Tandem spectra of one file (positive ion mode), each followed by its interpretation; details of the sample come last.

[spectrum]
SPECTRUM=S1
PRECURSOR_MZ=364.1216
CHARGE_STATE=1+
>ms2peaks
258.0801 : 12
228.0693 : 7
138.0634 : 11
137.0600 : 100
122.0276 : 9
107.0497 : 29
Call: Likely formula C18H21NO5S ([M+H]+, ion C18H22NO5S+). (p = 0.97). Observed at 461 s.
Peak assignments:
  258.0801 C11H16NO4S+ (loss of C7H6O)
  228.0693 C10H14NO3S+ (loss of C8H8O2)
  137.0600 C8H9O2+
  122.0276 C3H8NO2S+
  107.0497 C7H7O+

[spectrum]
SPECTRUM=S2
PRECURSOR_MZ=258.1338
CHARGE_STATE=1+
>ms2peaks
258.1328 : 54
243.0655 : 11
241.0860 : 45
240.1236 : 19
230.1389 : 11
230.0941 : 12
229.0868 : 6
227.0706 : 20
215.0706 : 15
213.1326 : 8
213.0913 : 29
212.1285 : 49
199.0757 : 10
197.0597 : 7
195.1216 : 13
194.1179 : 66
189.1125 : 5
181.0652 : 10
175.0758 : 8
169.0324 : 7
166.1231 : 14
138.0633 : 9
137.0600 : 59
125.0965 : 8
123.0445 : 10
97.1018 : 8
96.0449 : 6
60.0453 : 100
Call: The ion is C12H20NO5+. (p = 0.99). Observed at 462 s.
Peak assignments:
  258.1328 C12H20NO5+ precursor
  240.1236 C12H18NO4+ (loss of H2O)
  230.1389 C11H20NO4+ (loss of CO)
  212.1285 C11H18NO3+ (loss of CH2O2)
  194.1179 C11H16NO2+ (loss of CH2O2 + H2O)
  189.1125 C9H17O4+ (loss of C3H3NO)
  175.0758 C11H11O2+ (loss of CH9NO3)
  166.1231 C10H16NO+ (loss of C2H4O4)
  137.0600 C8H9O2+ (loss of C4H11NO3)
  125.0965 C8H13O+ (loss of C4H7NO4)
  123.0445 C7H7O2+ (loss of C5H13NO3)
  97.1018 C7H13+ (loss of C5H7NO5)
  96.0449 C5H6NO+ (loss of C7H14O4)
  60.0453 C2H6NO+ (loss of C10H14O4)
Candidates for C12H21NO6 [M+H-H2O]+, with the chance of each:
  O=C(O)CCCCCCCC(=O)NC(CO)C(=O)O (in silico): 0.21
  none of these: 0.79

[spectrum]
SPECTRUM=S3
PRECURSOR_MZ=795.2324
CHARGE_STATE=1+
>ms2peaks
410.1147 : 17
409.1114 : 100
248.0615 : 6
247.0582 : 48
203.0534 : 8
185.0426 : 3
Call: The ion is C34H44NaO20+. (p = 0.97). Observed at 462 s.
Peak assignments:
  409.1114 C17H22NaO10+
  247.0582 C11H12NaO5+
  203.0534 C6H12NaO6+

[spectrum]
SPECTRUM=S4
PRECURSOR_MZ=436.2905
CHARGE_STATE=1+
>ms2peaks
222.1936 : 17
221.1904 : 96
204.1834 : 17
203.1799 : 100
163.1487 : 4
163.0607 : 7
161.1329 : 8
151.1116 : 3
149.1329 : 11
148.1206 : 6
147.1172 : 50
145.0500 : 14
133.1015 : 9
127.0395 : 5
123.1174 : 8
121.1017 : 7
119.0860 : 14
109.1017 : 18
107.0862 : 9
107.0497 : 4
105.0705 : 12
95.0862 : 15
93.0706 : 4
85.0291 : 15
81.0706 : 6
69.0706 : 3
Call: Likely formula C21H38O8 ([M+NH4]+, ion C21H42NO8+). Likely class: Prenol lipids. (p = 0.94). Observed at 462 s.
Peak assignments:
  221.1904 C15H25O+
  203.1799 C15H23+
  163.1487 C12H19+
  163.0607 C6H11O5+
  161.1329 C12H17+
  149.1329 C11H17+
  147.1172 C11H15+
  145.0500 C6H9O4+
  133.1015 C10H13+
  127.0395 C6H7O3+
  123.1174 C9H15+
  121.1017 C9H13+
  119.0860 C9H11+
  109.1017 C8H13+
  107.0862 C8H11+
  107.0497 C7H7O+
  105.0705 C8H9+
  95.0862 C7H11+
  85.0291 C4H5O2+
  81.0706 C6H9+

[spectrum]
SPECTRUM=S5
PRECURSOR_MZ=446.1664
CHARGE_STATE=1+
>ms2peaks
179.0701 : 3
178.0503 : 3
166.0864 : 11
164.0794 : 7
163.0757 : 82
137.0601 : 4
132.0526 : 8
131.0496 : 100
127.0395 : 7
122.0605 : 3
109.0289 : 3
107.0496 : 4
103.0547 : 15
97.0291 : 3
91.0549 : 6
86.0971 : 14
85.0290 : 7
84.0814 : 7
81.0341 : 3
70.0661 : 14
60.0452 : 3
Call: Likely formula C19H24O11 ([M+NH4]+, ion C19H28NO11+). (p = 0.95). Observed at 463 s.
Peak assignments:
  166.0864 C9H12NO2+
  163.0757 C10H11O2+
  137.0601 C8H9O2+
  131.0496 C9H7O+
  127.0395 C6H7O3+
  103.0547 C8H7+
  91.0549 C7H7+
  85.0290 C4H5O2+
Candidates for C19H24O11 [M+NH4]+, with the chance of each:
  COc1cc(C=CCO)ccc1OC1OC(COC(=O)CC(=O)O)C(O)C(O)C1O (in silico): 0.16
  COc1cc(C=CCOC2OC(COC(=O)CC(=O)O)C(O)C(O)C2O)ccc1O (in silico): 0.03
  none of these: 0.81

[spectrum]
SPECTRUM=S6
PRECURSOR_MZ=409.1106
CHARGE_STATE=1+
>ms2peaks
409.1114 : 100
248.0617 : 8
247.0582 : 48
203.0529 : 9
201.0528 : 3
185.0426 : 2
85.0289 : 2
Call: Likely formula C17H22O10 ([M+Na]+, ion C17H22NaO10+). (p = 0.96). Observed at 463 s.
Peak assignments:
  409.1114 C17H22NaO10+ precursor
  247.0582 C11H12NaO5+ (loss of C6H10O5)
  203.0529 C6H12NaO6+
  201.0528 C10H10NaO3+
  185.0426 C6H10NaO5+
  85.0289 C4H5O2+

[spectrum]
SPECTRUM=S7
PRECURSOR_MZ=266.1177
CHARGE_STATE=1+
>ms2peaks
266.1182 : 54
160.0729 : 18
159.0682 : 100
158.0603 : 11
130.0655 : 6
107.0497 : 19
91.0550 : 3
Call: Likely formula C17H15NO2 ([M+H]+, ion C17H16NO2+). (p = 0.91). Observed at 464 s.
Peak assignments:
  266.1182 C17H16NO2+ precursor
  159.0682 C10H9NO+•
  158.0603 C10H8NO+ (loss of C7H8O)
  130.0655 C9H8N+ (loss of C8H8O2)
  107.0497 C7H7O+ (loss of C10H9NO)

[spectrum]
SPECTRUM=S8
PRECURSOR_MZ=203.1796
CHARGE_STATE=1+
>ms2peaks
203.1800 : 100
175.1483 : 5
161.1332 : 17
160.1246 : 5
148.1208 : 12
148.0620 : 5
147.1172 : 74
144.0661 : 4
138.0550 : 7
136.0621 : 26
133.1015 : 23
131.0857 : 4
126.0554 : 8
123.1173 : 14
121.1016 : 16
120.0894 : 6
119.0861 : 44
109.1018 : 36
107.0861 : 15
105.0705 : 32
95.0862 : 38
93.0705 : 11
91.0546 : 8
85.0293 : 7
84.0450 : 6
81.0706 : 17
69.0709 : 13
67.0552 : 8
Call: The ion is C15H23+. (p = 1.00) May be an in-source fragment of S4. Observed at 464 s.
Peak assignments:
  203.1800 C15H23+ precursor
  175.1483 C13H19+ (loss of C2H4)
  161.1332 C12H17+ (loss of C3H6)
  147.1172 C11H15+ (loss of C4H8)
  133.1015 C10H13+ (loss of C5H10)
  131.0857 C10H11+ (loss of C5H12)
  123.1173 C9H15+ (loss of C6H8)
  121.1016 C9H13+ (loss of C6H10)
  119.0861 C9H11+ (loss of C6H12)
  109.1018 C8H13+ (loss of C7H10)
  107.0861 C8H11+ (loss of C7H12)
  105.0705 C8H9+ (loss of C7H14)
  95.0862 C7H11+ (loss of C8H12)
  93.0705 C7H9+ (loss of C8H14)
  91.0546 C7H7+ (loss of C8H16)
  81.0706 C6H9+ (loss of C9H14)
  69.0709 C5H9+ (loss of C10H14)
  67.0552 C5H7+ (loss of C10H16)

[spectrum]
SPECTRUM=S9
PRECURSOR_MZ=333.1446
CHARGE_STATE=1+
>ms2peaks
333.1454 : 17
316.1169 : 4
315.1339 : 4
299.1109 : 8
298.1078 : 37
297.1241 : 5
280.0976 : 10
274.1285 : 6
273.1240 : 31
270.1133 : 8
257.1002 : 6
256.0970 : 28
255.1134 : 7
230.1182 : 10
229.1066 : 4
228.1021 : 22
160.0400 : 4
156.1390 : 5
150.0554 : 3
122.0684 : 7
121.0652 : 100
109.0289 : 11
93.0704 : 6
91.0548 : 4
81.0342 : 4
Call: Best ion formula, uncertain: C17H21N2O5+. (p = 0.79). Observed at 464 s.
Peak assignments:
  333.1454 C17H21N2O5+ precursor
  298.1078 C17H16NO4+ (loss of H2O + NH3)
  297.1241 C17H17N2O3+ (loss of 2 H2O)
  280.0976 C17H14NO3+ (loss of 2 H2O + NH3)
  273.1240 C15H17N2O3+ (loss of C2H4O2)
  270.1133 C16H16NO3+ (loss of CH5NO2)
  256.0970 C15H14NO3+ (loss of C2H7NO2)
  255.1134 C15H15N2O2+ (loss of C2H6O3)
  230.1182 C14H16NO2+ (loss of C3H5NO3)
  228.1021 C14H14NO2+ (loss of C3H7NO3)
  160.0400 C9H6NO2+ (loss of C8H15NO3)
  121.0652 C8H9O+
  109.0289 C6H5O2+
  93.0704 C7H9+

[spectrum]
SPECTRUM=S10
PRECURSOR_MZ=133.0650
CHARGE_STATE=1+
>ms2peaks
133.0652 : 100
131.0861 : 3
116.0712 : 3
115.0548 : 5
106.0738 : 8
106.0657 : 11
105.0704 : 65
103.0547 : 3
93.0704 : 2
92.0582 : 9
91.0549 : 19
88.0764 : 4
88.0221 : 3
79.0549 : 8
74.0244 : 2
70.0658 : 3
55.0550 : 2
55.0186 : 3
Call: The ion is C9H9O+. (p = 1.00). Observed at 464 s.
Peak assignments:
  133.0652 C9H9O+ precursor
  115.0548 C9H7+ (loss of H2O)
  105.0704 C8H9+ (loss of CO)
  103.0547 C8H7+ (loss of CH2O)
  91.0549 C7H7+ (loss of C2H2O)
  79.0549 C6H7+ (loss of C3H2O)
  55.0186 C3H3O+ (loss of C6H6)

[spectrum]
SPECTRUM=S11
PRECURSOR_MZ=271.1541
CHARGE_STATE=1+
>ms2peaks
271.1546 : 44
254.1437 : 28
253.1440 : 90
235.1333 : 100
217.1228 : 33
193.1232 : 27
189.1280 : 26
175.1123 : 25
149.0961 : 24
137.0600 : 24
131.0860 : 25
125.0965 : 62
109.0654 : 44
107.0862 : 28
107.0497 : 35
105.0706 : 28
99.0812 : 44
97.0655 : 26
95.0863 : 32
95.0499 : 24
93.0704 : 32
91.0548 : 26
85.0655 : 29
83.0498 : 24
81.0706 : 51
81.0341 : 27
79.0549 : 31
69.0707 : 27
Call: Likely formula C14H22O5 ([M+H]+, ion C14H23O5+). (p = 0.88). Observed at 467 s.
Peak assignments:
  271.1546 C14H23O5+ precursor
  253.1440 C14H21O4+ (loss of H2O)
  235.1333 C14H19O3+ (loss of 2 H2O)
  217.1228 C14H17O2+ (loss of 3 H2O)
  193.1232 C12H17O2+ (loss of C2H6O3)
  189.1280 C13H17O+ (loss of CH6O4)
  175.1123 C12H15O+ (loss of C2H8O4)
  149.0961 C10H13O+ (loss of C4H10O4)
  137.0600 C8H9O2+ (loss of C6H14O3)
  131.0860 C10H11+ (loss of C4H12O5)
  125.0965 C8H13O+ (loss of C6H10O4)
  109.0654 C7H9O+ (loss of C7H14O4)
  107.0862 C8H11+ (loss of C6H12O5)
  107.0497 C7H7O+ (loss of C7H16O4)
  105.0706 C8H9+ (loss of C6H14O5)
  99.0812 C6H11O+ (loss of C8H12O4)
  97.0655 C6H9O+ (loss of C8H14O4)
  95.0863 C7H11+ (loss of C7H12O5)
  95.0499 C6H7O+ (loss of C8H16O4)
  93.0704 C7H9+ (loss of C7H14O5)
  91.0548 C7H7+ (loss of C7H16O5)
  85.0655 C5H9O+ (loss of C9H14O4)
  83.0498 C5H7O+ (loss of C9H16O4)
  81.0706 C6H9+ (loss of C8H14O5)
  81.0341 C5H5O+ (loss of C9H18O4)
  79.0549 C6H7+ (loss of C8H16O5)
  69.0707 C5H9+

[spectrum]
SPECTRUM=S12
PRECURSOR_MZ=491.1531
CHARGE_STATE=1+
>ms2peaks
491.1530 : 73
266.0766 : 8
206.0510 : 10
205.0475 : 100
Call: Likely formula C22H28O11 ([M+Na]+, ion C22H28NaO11+). (p = 0.96). Observed at 467 s.
Peak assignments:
  491.1530 C22H28NaO11+ precursor
  205.0475 C9H10NaO4+
Candidates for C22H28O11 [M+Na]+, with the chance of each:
  COc1cc(C(=O)C(CO)Oc2c(OC)cc(C(O)C(O)CO)cc2OC)cc(OC)c1O (in silico): 0.19
  none of these: 0.81

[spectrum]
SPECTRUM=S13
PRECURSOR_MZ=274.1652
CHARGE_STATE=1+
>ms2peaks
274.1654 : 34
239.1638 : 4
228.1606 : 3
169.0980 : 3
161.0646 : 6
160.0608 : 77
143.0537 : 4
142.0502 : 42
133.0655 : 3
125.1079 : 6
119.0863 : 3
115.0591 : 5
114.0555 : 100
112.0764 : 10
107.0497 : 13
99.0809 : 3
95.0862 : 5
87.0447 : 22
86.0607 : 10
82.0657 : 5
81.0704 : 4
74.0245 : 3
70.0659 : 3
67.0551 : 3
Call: Likely formula C13H23NO5 ([M+H]+, ion C13H24NO5+). Likely class: Carboxylic acids and derivatives. (p = 0.97). Observed at 467 s.
Peak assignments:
  274.1654 C13H24NO5+ precursor
  160.0608 C6H10NO4+ (loss of C7H14O)
  142.0502 C6H8NO3+ (loss of C7H16O2)
  114.0555 C5H8NO2+ (loss of C8H16O3)
  112.0764 C6H10NO+ (loss of C7H14O4)
  107.0497 C7H7O+ (loss of C6H17NO4)
  95.0862 C7H11+ (loss of C6H13NO5)
  87.0447 C4H7O2+ (loss of C9H17NO3)
  86.0607 C4H8NO+ (loss of C9H16O4)
  82.0657 C5H8N+ (loss of C8H16O5)
Candidates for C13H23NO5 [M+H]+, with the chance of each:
  CCCCCC(=O)CC(NCCCC(=O)O)C(=O)O (in silico): 0.21
  none of these: 0.79

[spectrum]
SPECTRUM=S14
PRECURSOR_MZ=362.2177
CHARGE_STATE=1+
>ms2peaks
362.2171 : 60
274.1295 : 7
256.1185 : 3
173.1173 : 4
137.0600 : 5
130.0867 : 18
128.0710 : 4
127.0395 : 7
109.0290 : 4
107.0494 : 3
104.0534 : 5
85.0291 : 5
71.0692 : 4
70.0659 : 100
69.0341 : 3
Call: The ion is C17H32NO7+. Another ion of the same compound would help confirm this. (p = 0.92). Observed at 467 s.
Peak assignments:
  362.2171 C17H32NO7+ precursor
  274.1295 C12H20NO6+ (loss of C5H12O)
  137.0600 C8H9O2+
  130.0867 C6H12NO2+
  128.0710 C6H10NO2+
  127.0395 C6H7O3+
  109.0290 C6H5O2+
  85.0291 C4H5O2+
  70.0659 C4H8N+

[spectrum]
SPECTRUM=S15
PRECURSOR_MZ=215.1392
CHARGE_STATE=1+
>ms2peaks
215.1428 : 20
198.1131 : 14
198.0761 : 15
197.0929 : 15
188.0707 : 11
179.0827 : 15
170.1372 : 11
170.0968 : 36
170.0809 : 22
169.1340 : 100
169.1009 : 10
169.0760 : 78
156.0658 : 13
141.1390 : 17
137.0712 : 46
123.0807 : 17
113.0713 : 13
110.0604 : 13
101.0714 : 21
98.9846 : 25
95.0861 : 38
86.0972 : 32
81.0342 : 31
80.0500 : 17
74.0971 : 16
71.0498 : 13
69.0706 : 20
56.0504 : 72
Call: Likely formula C10H18N2O3 ([M+H]+, ion C10H19N2O3+). (p = 0.95). Observed at 467 s.
Peak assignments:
  198.1131 C10H16NO3+ (loss of NH3)
  169.1340 C9H17N2O+ (loss of CH2O2)
  156.0658 C7H10NO3+ (loss of C3H9N)
  141.1390 C8H17N2+ (loss of C2H2O3)
  137.0712 C7H9N2O+ (loss of C3H10O2)
  123.0807 C8H11O+ (loss of C2H8N2O2)
  113.0713 C5H9N2O+ (loss of C5H10O2)
  110.0604 C6H8NO+ (loss of C4H11NO2)
  101.0714 C4H9N2O+ (loss of C6H10O2)
  95.0861 C7H11+ (loss of C3H8N2O3)
  86.0972 C5H12N+ (loss of C5H7NO3)
  81.0342 C5H5O+ (loss of C5H14N2O2)
  80.0500 C5H6N+ (loss of C5H13NO3)
  74.0971 C4H12N+ (loss of C6H7NO3)
  71.0498 C4H7O+ (loss of C6H12N2O2)
  69.0706 C5H9+ (loss of C5H10N2O3)
  56.0504 C3H6N+ (loss of C7H13NO3)

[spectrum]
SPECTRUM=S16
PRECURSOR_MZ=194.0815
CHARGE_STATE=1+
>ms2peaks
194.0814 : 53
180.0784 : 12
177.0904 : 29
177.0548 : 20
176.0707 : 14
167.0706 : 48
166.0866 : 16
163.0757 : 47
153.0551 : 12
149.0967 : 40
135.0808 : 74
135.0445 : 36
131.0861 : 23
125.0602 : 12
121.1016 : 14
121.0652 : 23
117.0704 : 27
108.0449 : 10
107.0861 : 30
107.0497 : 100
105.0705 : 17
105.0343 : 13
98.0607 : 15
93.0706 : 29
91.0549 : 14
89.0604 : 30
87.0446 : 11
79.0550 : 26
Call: The ion is C10H12NO3+. (p = 0.99). Observed at 468 s.
Peak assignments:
  194.0814 C10H12NO3+ precursor
  177.0548 C10H9O3+ (loss of NH3)
  176.0707 C10H10NO2+ (loss of H2O)
  167.0706 C9H11O3+ (loss of HCN)
  166.0866 C9H12NO2+ (loss of CO)
  153.0551 C8H9O3+ (loss of C2H3N)
  135.0808 C9H11O+ (loss of CHNO2)
  135.0445 C8H7O2+ (loss of C2H5NO)
  125.0602 C7H9O2+ (loss of C3H3NO)
  121.0652 C8H9O+ (loss of C2H3NO2)
  117.0704 C9H9+ (loss of CH3NO3)
  108.0449 C6H6NO+ (loss of C4H6O2)
  107.0861 C8H11+ (loss of C2HNO3)
  107.0497 C7H7O+ (loss of C3H5NO2)
  105.0705 C8H9+ (loss of C2H3NO3)
  105.0343 C7H5O+ (loss of C3H7NO2)
  98.0607 C5H8NO+ (loss of C5H4O2)
  93.0706 C7H9+ (loss of C3H3NO3)
  91.0549 C7H7+ (loss of C3H5NO3)
  89.0604 C4H9O2+ (loss of C6H3NO)
  87.0446 C4H7O2+ (loss of C6H5NO)
  79.0550 C6H7+ (loss of C4H5NO3)

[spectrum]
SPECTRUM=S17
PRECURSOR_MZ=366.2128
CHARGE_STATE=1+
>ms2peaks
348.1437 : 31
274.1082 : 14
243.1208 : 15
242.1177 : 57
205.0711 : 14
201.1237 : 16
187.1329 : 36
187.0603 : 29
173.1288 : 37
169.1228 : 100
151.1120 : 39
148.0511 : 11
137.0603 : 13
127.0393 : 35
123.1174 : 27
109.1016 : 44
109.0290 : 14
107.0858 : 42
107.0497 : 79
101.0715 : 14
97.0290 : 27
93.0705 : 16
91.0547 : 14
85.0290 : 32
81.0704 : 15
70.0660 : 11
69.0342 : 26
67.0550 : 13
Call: Likely formula C16H28O8 ([M+NH4]+, ion C16H32NO8+). (p = 0.96). Observed at 469 s.
Peak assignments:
  205.0711 C8H13O6+ (loss of C8H19NO2)
  187.1329 C10H19O3+ (loss of C6H13NO5)
  187.0603 C8H11O5+ (loss of C8H21NO3)
  169.1228 C10H17O2+ (loss of C6H15NO6)
  151.1120 C10H15O+
  137.0603 C8H9O2+
  127.0393 C6H7O3+
  123.1174 C9H15+
  109.1016 C8H13+
  109.0290 C6H5O2+
  107.0858 C8H11+
  107.0497 C7H7O+
  97.0290 C5H5O2+
  93.0705 C7H9+
  91.0547 C7H7+
  85.0290 C4H5O2+
  81.0704 C6H9+
  69.0342 C4H5O+
  67.0550 C5H7+

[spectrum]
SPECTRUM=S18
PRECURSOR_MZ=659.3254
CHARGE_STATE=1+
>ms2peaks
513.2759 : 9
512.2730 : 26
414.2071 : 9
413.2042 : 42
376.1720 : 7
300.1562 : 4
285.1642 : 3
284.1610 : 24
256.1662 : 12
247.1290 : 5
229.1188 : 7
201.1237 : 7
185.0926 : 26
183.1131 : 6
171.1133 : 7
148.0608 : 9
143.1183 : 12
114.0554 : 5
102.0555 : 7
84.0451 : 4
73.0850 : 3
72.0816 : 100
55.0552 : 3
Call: Likely formula C28H46N6O12 ([M+H]+, ion C28H47N6O12+). Likely class: Carboxylic acids and derivatives. (p = 0.99). Observed at 470 s.
Peak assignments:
  284.1610 C13H22N3O4+
  256.1662 C12H22N3O3+
  247.1290 C10H19N2O5+
  229.1188 C10H17N2O4+
  201.1237 C9H17N2O3+
  185.0926 C8H13N2O3+
  183.1131 C9H15N2O2+
  171.1133 C8H15N2O2+
  148.0608 C5H10NO4+
  143.1183 C7H15N2O+
  114.0554 C5H8NO2+
  102.0555 C4H8NO2+
  72.0816 C4H10N+
Candidates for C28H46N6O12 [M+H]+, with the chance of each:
  CC(=O)NC(C)C(=O)NC(C)C(=O)NC(C(=O)NC(CCC(=O)O)C(=O)NC(C(=O)NC(CCC(=O)O)C(=O)O)C(C)C)C(C)C (in silico): 0.12
  none of these: 0.88

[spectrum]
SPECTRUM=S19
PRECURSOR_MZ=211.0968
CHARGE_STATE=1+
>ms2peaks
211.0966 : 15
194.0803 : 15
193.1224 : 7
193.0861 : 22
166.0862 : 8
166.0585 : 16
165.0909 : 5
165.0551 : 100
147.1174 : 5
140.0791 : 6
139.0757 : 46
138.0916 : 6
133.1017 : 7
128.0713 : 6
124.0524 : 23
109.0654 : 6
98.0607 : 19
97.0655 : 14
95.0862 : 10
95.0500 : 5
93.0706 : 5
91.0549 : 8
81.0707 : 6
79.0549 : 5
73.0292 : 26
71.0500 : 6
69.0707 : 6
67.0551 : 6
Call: Likely formula C11H14O4 ([M+H]+, ion C11H15O4+). (p = 0.98). Observed at 470 s.
Peak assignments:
  211.0966 C11H15O4+ precursor
  193.0861 C11H13O3+ (loss of H2O)
  165.0909 C10H13O2+ (loss of CH2O2)
  165.0551 C9H9O3+ (loss of C2H6O)
  139.0757 C8H11O2+ (loss of C3H4O2)
  133.1017 C10H13+ (loss of CH2O4)
  124.0524 C7H8O2+•
  109.0654 C7H9O+ (loss of C4H6O3)
  97.0655 C6H9O+ (loss of C5H6O3)
  95.0862 C7H11+ (loss of C4H4O4)
  95.0500 C6H7O+ (loss of C5H8O3)
  93.0706 C7H9+ (loss of C4H6O4)
  91.0549 C7H7+ (loss of C4H8O4)
  81.0707 C6H9+ (loss of C5H6O4)
  79.0549 C6H7+ (loss of C5H8O4)
  73.0292 C3H5O2+ (loss of C8H10O2)
  71.0500 C4H7O+ (loss of C7H8O3)
  69.0707 C5H9+ (loss of C6H6O4)
  67.0551 C5H7+ (loss of C6H8O4)

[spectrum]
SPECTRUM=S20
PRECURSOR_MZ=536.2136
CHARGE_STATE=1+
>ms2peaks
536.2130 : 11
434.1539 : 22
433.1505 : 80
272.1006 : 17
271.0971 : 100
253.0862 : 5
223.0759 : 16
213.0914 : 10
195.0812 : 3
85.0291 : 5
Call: No confident match or formula. Observed at 470 s.

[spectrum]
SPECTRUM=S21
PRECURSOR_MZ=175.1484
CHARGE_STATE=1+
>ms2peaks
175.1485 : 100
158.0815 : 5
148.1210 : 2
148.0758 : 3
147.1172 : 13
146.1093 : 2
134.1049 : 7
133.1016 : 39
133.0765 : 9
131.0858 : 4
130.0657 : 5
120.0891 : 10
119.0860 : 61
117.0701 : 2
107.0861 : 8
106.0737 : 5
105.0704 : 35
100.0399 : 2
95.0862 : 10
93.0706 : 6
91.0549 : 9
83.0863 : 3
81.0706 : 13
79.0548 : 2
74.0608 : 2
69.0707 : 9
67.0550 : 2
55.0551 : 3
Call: The ion is C13H19+. (p = 1.00). Observed at 471 s.
Peak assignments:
  175.1485 C13H19+ precursor
  147.1172 C11H15+ (loss of C2H4)
  133.1016 C10H13+ (loss of C3H6)
  131.0858 C10H11+ (loss of C3H8)
  119.0860 C9H11+ (loss of C4H8)
  107.0861 C8H11+ (loss of C5H8)
  105.0704 C8H9+ (loss of C5H10)
  95.0862 C7H11+ (loss of C6H8)
  93.0706 C7H9+ (loss of C6H10)
  91.0549 C7H7+ (loss of C6H12)
  83.0863 C6H11+ (loss of C7H8)
  81.0706 C6H9+ (loss of C7H10)
  69.0707 C5H9+ (loss of C8H10)
  55.0551 C4H7+ (loss of C9H12)
Candidates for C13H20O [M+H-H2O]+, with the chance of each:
  2,5,5-trimethyl-1,3,6,7-tetrahydronaphthalen-2-ol, CC1(O)CC=C2C(=CCCC2(C)C)C1: 0.12
  CC1=CC2=CC(O)CC(C)(C)C2CC1 (in silico): 0.03
  none of these: 0.85

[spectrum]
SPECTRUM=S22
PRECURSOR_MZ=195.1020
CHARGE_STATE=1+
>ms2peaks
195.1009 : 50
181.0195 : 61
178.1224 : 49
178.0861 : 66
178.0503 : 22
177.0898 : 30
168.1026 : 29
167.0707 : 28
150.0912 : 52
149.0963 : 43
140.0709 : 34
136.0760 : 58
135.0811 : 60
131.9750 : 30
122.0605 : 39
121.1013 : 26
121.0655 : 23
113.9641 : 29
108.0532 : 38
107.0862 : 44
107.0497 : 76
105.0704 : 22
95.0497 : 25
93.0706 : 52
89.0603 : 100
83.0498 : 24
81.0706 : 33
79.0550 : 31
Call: The ion is C11H15O3+. (p = 0.98). Observed at 471 s.
Peak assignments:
  195.1009 C11H15O3+ precursor
  167.0707 C9H11O3+ (loss of C2H4)
  149.0963 C10H13O+ (loss of CH2O2)
  135.0811 C9H11O+ (loss of C2H4O2)
  121.1013 C9H13+ (loss of C2H2O3)
  121.0655 C8H9O+ (loss of C3H6O2)
  107.0862 C8H11+ (loss of C3H4O3)
  107.0497 C7H7O+ (loss of C4H8O2)
  105.0704 C8H9+ (loss of C3H6O3)
  95.0497 C6H7O+ (loss of C5H8O2)
  93.0706 C7H9+ (loss of C4H6O3)
  83.0498 C5H7O+ (loss of C6H8O2)
  81.0706 C6H9+ (loss of C5H6O3)
  79.0550 C6H7+ (loss of C5H8O3)

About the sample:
Organism: Cyrtopodium glutiniferum
Acquired on: Q Exactive Plus
Preparation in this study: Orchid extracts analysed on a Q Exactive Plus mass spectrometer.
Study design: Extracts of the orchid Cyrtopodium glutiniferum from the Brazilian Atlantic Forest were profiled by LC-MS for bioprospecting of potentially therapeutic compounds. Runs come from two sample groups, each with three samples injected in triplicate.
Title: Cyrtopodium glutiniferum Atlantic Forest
